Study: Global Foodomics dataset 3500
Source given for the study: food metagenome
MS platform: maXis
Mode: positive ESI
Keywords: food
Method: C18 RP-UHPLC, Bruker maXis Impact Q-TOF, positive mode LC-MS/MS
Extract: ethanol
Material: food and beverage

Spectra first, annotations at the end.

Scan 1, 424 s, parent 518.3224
86.0965 2
104.1072 12 C5H14NO+
123.0406 2
123.0798 3
124.9994 5
137.0579 3
146.9807 9
184.0731 100
197.0780 2
237.1112 3
313.2725 7 C19H37O3+
314.2759 2
459.2491 34 C21H41NaO7P+ loss of C3H9N
460.2574 9
461.2570 2
518.3209 5 precursor
Scan 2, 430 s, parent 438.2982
98.9840 4 H4O4P+
112.0869 2
113.0606 3
123.0424 4
123.0797 3
137.1322 3
139.0080 3
155.0102 12 C3H8O5P+
161.1316 2
163.0734 2
165.0512 3
175.1193 2
177.0875 3
179.0692 6
184.0752 2
193.0832 4
197.0768 3
223.0934 2
237.1091 3
239.0883 2
251.1233 3
266.2846 100 C18H36N+
267.1180 4
267.2883 17
268.2936 3
284.2942 31 C18H38NO+
285.3009 4
293.1380 3
295.1509 2
323.1488 2
337.2719 2
364.2609 8 C18H39NO4P+ loss of C3H6O2
420.2861 4 C21H43NO5P+ loss of H2O
438.2982 10 precursor
Scan 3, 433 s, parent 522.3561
86.0969 5 C5H12N+
104.1071 24 C5H14NO+
125.0000 6 C2H6O4P+
184.0734 100 C5H15NO4P+
185.0767 7
258.1107 2
339.2907 4
504.3447 4
522.3557 14 precursor
Scan 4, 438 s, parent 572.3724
86.0978 3
104.1071 25 C5H14NO+
123.0412 3
124.9994 3
166.0620 2
184.0733 100 C5H15NO4P+
185.0780 5
258.1099 3
554.3591 4 C30H53NO6P+ loss of H2O
572.3705 17 precursor
Scan 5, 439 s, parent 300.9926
135.0125 3
138.9670 3
165.9778 100 C7H4NS2+
166.9835 15
167.9734 10
224.0393 3
268.0089 3
269.0201 3
300.9921 63 precursor
Scan 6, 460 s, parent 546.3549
86.0978 5
89.0595 3
104.1078 41 C5H14NO+
105.1120 2
121.0648 4
123.0421 5
133.0864 6
146.9811 19 C2H5NaO4P+
165.0904 4
177.1107 4
181.0844 3
184.0732 4
191.0661 2
209.0793 5
223.0960 2
237.1134 2
247.2067 9
267.1194 2
291.2327 6
292.2340 4
311.1504 2
341.3053 15 C21H41O3+
342.3098 7
403.2343 2
443.2542 4
487.2805 100 C23H45NaO7P+ loss of C3H9N
488.2826 24
489.2864 6
546.3533 22 precursor
Scan 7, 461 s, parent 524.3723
86.0967 5 C5H12N+
104.1071 24 C5H14NO+
124.9999 5 C2H6O4P+
184.0734 100 C5H15NO4P+
185.0767 6
258.1103 2
341.3058 4
506.3601 4 C26H53NO6P+ loss of H2O
524.3716 16 precursor
Scan 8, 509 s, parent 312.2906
67.0557 7
81.0704 13 C6H9+
88.0762 100 C4H10NO+
95.0847 11 C7H11+
97.0659 5
99.0430 6
109.0647 9 C7H9O+
109.1023 15
119.0850 7 C9H11+
121.0619 7
121.1005 14 C9H13+
125.0578 5
125.0961 5 C8H13O+
135.1187 6
139.1104 5
145.1031 8
147.1180 10
149.1308 7
151.1493 5
161.0945 5
165.0875 6
179.0664 8
181.0836 19
181.1068 8
183.0636 8
197.0792 11
201.0934 5
237.1113 13
253.1415 6
310.3330 6
312.2903 71 precursor
Scan 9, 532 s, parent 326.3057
70.0664 2
71.0860 3
81.0708 2
83.0874 2
85.1018 3
88.0760 80 C4H10NO+
89.0791 5
95.0863 6 C7H11+
97.1023 2
109.1017 5 C8H13+
123.0417 3
123.0807 2
123.1167 2
137.0579 2
181.0838 2
183.0640 2
193.0838 2
197.0762 2
239.2330 2
326.3063 100 precursor
Scan 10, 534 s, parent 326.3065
70.0656 5
71.0864 3
81.0702 3 C6H9+
85.1016 4 C6H13+
88.0761 100 C4H10NO+
89.0791 5
95.0858 7 C7H11+
109.1015 4 C8H13+
326.3061 60 precursor
Scan 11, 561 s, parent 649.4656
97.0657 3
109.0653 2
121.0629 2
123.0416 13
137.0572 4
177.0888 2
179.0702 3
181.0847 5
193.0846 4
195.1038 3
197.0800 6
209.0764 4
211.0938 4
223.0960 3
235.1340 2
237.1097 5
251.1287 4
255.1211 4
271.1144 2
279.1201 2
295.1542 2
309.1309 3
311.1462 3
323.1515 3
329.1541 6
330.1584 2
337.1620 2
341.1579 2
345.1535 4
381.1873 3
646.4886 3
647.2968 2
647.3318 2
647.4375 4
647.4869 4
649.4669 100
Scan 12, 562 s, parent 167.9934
65.0376 4
77.0384 2 C6H5+ phenyl
81.0701 3
92.0504 7 C6H6N+ loss of CS2
105.0434 2
108.0022 11 C6H4S+•
109.0098 21 C6H5S+ loss of CHNS
110.0165 6
111.0044 2
111.0433 2
123.0824 5
124.0215 29 C6H6NS+ loss of CS
124.0868 3
125.0246 3
134.0051 4 C7H4NS+ loss of H2S
135.0137 69 C7H5NS+•
136.0207 26 C7H6NS+ loss of S
137.0180 4
167.9935 100 precursor
Scan 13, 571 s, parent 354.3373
70.0658 4 C4H8N+
71.0861 3
81.0703 2
85.1015 4 C6H13+
88.0760 93 C4H10NO+
89.0793 4
95.0856 6 C7H11+
109.1005 3
354.3371 100 precursor
Scan 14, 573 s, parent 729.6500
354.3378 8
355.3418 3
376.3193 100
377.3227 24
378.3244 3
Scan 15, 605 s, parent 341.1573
91.0539 12 C7H7+
97.0654 17 C6H9O+
107.0870 25
109.0994 18
111.0435 19 C6H7O2+
111.0807 15 C7H11O+
113.0602 13 C6H9O2+
121.1009 27 C9H13+
123.0412 54
123.0805 47
123.1170 13 C9H15+
130.1583 41
133.1008 15 C10H13+
135.0791 18
137.0991 18
139.0762 13 C8H11O2+
153.0911 13 C9H13O2+
179.0678 24 C8H12NaO3+
181.0838 12 C8H14NaO3+
183.0611 17
193.0829 19 C9H14NaO3+
197.0788 14 C8H14NaO4+
209.0783 100 C9H14NaO4+
223.0942 14 C10H16NaO4+
223.1340 15 C13H19O3+
228.2306 32
235.0914 13
235.1285 21
237.1077 15
284.2959 67
285.3005 15
298.3088 17
338.3459 14
339.1407 25
339.3424 59
341.1587 34 precursor
Scan 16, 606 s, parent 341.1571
74.0971 15
97.0645 17 C6H9O+
109.1017 26 C8H13+
111.0818 9
113.0631 10
121.0628 24 C6H10NaO+
121.1006 10 C9H13+
123.0415 36
123.0802 34
123.1158 9 C9H15+
125.0567 9 C5H10NaO2+
130.1592 21
135.0789 9 C7H12NaO+
135.1169 10 C10H15+
137.0960 25 C9H13O+
147.1169 10 C11H15+
149.0980 11
153.0899 9
163.0744 12 C10H11O2+
177.1273 9 C12H17O+
181.0837 24 C8H14NaO3+
183.0633 15 C7H12NaO4+
191.0665 11
193.0816 29
197.0792 11 C8H14NaO4+
205.0817 10
209.0779 100 C9H14NaO4+
210.0780 10
228.2315 17
251.1593 9
255.1178 12
284.2953 48
338.3462 19
339.1366 14
339.3448 42
341.1556 31 precursor
Scan 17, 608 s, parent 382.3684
70.0656 4
71.0865 2
85.1016 3 C6H13+
88.0759 81 C4H10NO+
89.0790 3
95.0857 4 C7H11+
109.1009 3 C8H13+
123.0420 2
123.1169 2 C9H15+
382.3682 100 precursor
Scan 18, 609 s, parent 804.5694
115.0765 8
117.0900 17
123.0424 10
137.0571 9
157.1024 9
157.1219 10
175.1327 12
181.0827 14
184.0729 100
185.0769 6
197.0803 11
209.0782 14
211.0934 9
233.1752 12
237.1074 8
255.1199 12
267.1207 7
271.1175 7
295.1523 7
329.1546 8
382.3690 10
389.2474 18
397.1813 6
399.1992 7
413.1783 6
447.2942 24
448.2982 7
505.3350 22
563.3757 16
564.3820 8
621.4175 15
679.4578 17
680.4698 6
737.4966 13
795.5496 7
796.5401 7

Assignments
1 (518.3224): Ion formula C24H50NNaO7P+; adduct and structure open. Class: Glycerophospholipids. Estimated probability 1.00.
2 (438.2982): [M+H]+ of C21H44NO6P. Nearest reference: LPE O-16:1; the fit is partial. Double-bond position and branching are not determined. Compound class: ether lysophosphatidylethanolamine.
3 (522.3561): [M+H]+ of LPC 18:1, C26H52NO7P (rule-based lipid annotation). The chain is known only by its carbons and double bonds.
4 (572.3724): Fragments are those of a lysophosphatidylcholine. Mass fits LPC 22:4, C30H54NO7P, as [M+H]+. Double-bond position and branching are not determined.
5 (300.9926): C14H9N2S3+; most likely C14H8N2S3 as [M+H]+. No structure assigned.
Structure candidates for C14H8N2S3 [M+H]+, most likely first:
  2-(1,3-benzothiazol-2-ylsulfanyl)-1,3-benzothiazole, c1ccc2sc(Sc3nc4ccccc4s3)nc2c1, p=31%
  1-isothiocyanato-4-(4-isothiocyanatophenyl)sulfanylbenzene, S=C=Nc1ccc(Sc2ccc(N=C=S)cc2)cc1, p=6%
  something else, p=63%
6 (546.3549): Tentative: LPC 18:0 (C26H54NO7P, [M+Na]+). Class: lysophosphatidylcholine.
7 (524.3723): lysophosphatidylcholine; LPC 18:0; C26H54NO7P; [M+H]+. The spectrum gives chain length, not branching or attachment site.
8 (312.2906): C19H38NO2+; most likely C19H37NO2 as [M+H]+. No structure assigned. Estimated probability 0.90.
9 (326.3057): Ion formula C20H40NO2+; adduct and structure open. Estimated probability 1.00.
Structure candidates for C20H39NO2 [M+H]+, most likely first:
  1-morpholin-4-ylhexadecan-1-one, CCCCCCCCCCCCCCCC(=O)N1CCOCC1, p=10%
  something else, p=90%
10 (326.3065): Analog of Ala-C16:0 (CCCCCCCCCCCCCCCC(=O)NC(C)C(=O)O); mass difference -1.9793, +CH2 -O. That gives C20H39NO2 ([M+H]+). The scaffold is a hypothesis.
11 (649.4656): No annotation.
12 (167.9934): 2-Mercaptobenzothiazole, C7H5NS2, [M+H]+, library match (level 2). SMILES S=c1[nH]c2ccccc2s1
13 (354.3373): Ion formula C22H44NO2+; adduct and structure open. Estimated probability 1.00.
14 (729.6500): Unassigned.
15 (341.1573): Ion formula C15H26NaO7+; adduct and structure open. Another ion of the same compound would help confirm this. Estimated probability 0.91.
16 (341.1571): Ion formula C15H26NaO7+; adduct and structure open. Another ion of the same compound would help confirm this.
17 (382.3684): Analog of Ala-C20:0 (CCCCCCCCCCCCCCCCCCCC(=O)NC(C)C(=O)O); mass difference -1.9793, +CH2 -O. So [M+H]+ of C24H47NO2. The link is tentative.
18 (804.5694): Not annotated.
